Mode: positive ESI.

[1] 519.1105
103.982;5 | 151.039;52 (C8H7O3+) | 161.020;8 (C7H6NaO3+) | 173.021;100 (C8H6NaO3+) | 207.027;7 | 221.119;11 | 357.058;44 (C16H14NaO8+) | 451.536;6
Assignment: Likely formula C22H24O13 ([M+Na]+, ion C22H24NaO13+). Class: Tannins. tR 1.9 min.
Ranked candidates for C22H24O13 [M+Na]+: COc1cc(C(=O)Oc2cc(O)cc(O)c2CC(=O)OC2OC(CO)C(O)C(O)C2O)ccc1O (in silico) 0.17; COc1cc(C(=O)Oc2cc(OC3OC(CO)C(O)C(O)C3O)cc(O)c2CC(=O)O)ccc1O 0.12; something else 0.71

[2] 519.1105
52.897;5 | 69.891;5 | 86.996;6 | 109.091;5 | 173.021;25 (C8H6NaO3+) | 215.130;32 | 263.949;5 | 282.692;5 |
304.268;5 | 357.058;100 (C16H14NaO8+) | 519.107;6 (precursor)
Assignment: Likely formula C22H24O13 ([M+Na]+, ion C22H24NaO13+). This ion alone may not settle the call. tR 1.9 min.

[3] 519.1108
173.021;7 (C8H6NaO3+) | 215.133;27 | 299.979;5 | 304.249;5 | 357.058;100 (C16H14NaO8+) | 369.077;5 | 422.062;4 | 519.110;20 (precursor)
Assignment: Likely formula C22H24O13 ([M+Na]+, ion C22H24NaO13+). This ion alone may not settle the call. tR 1.9 min.

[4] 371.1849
81.070;8 (C6H9+) | 91.054;16 (C7H7+) | 103.054;11 (C8H7+) | 109.065;10 (C7H9O+) | 123.081;5 (C8H11O+) | 159.044;84 (C10H7O2+) | 177.054;100 (C10H9O3+) | 203.107;5 (C13H15O2+) |
207.065;64 (C11H11O4+)
Assignment: The ion is C22H27O5+. tR 5.7 min.

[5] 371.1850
109.065;5 (C7H9O+) | 159.044;8 (C10H7O2+) | 177.055;12 (C10H9O3+) | 177.127;4 (C12H17O+) | 207.065;100 (C11H11O4+ from *Cc1c(O)c2c(c(C)c1OC)COC2=O) | 247.096;12 (C14H15O4+ from *C(C)=CCc1c(O)c2c(c(C)c1OC)COC2=O)
Assignment: [M+H-H2O]+ of 10-(4-hydroxy-6-methoxy-7-methyl-3-oxo-1H-2-benzofuran-5-yl)-4,8-dimethyldeca-4,8-dienoic acid (C22H28O6); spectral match. COc1c(C)c2c(c(O)c1CC=C(C)CCC=C(C)CCC(=O)O)C(=O)OC2 Regioisomers cannot be ruled out by MS2. tR 5.7 min.

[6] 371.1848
109.064;4 (C7H9O+) | 159.044;16 (C10H7O2+) | 159.117;5 (C12H15+) | 177.054;26 (C10H9O3+) | 207.065;100 (C11H11O4+ from *Cc1c(O)c2c(c(C)c1OC)COC2=O)
Assignment: [M+H-H2O]+ of 10-(4-hydroxy-6-methoxy-7-methyl-3-oxo-1H-2-benzofuran-5-yl)-4,8-dimethyldeca-4,8-dienoic acid (C22H28O6); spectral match. COc1c(C)c2c(c(O)c1CC=C(C)CCC=C(C)CCC(=O)O)C(=O)OC2 Regioisomers cannot be ruled out by MS2. tR 5.9 min.

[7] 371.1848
79.054;4 (C6H7+) | 81.070;9 (C6H9+) | 91.054;30 (C7H7+) | 103.054;30 (C8H7+) | 107.086;8 (C8H11+) | 109.065;7 (C7H9O+) | 131.049;4 (C9H7O+) | 135.081;8 (C9H11O+) |
159.044;97 (C10H7O2+) | 177.054;100 (C10H9O3+) | 207.065;31 (C11H11O4+)
Assignment: The ion is C22H27O5+. Class: Isocoumarans. tR 5.9 min.

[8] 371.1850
107.085;4 (C8H11+) | 159.044;16 (C10H7O2+) | 177.054;23 (C10H9O3+) | 207.065;100 (C11H11O4+ from *Cc1c(O)c2c(c(C)c1OC)COC2=O) | 247.097;4 (C14H15O4+ from *C(C)=CCc1c(O)c2c(c(C)c1OC)COC2=O)
Assignment: [M+H-H2O]+ of 10-(4-hydroxy-6-methoxy-7-methyl-3-oxo-1H-2-benzofuran-5-yl)-4,8-dimethyldeca-4,8-dienoic acid (C22H28O6); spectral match. COc1c(C)c2c(c(O)c1CC=C(C)CCC=C(C)CCC(=O)O)C(=O)OC2. tR 5.9 min.

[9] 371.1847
81.070;5 (C6H9+) | 91.055;27 (C7H7+) | 93.070;6 (C7H9+) | 103.054;33 (C8H7+) | 107.086;5 (C8H11+) | 109.064;5 (C7H9O+) | 135.119;4 | 159.044;100 (C10H7O2+) |
177.055;95 (C10H9O3+) | 207.066;35 (C11H11O4+)
Assignment: The ion is C22H27O5+. tR 5.9 min.

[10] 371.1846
159.044;14 (C10H7O2+) | 177.054;22 (C10H9O3+) | 207.065;100 (C11H11O4+)
Assignment: The ion is C22H27O5+. tR 5.9 min.

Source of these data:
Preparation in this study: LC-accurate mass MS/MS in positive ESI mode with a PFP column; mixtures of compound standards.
Method: positive ESI, PFP column
Run type: standard
Material: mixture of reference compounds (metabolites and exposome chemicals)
Dataset: 2022 CASMI Contest - Raw Data
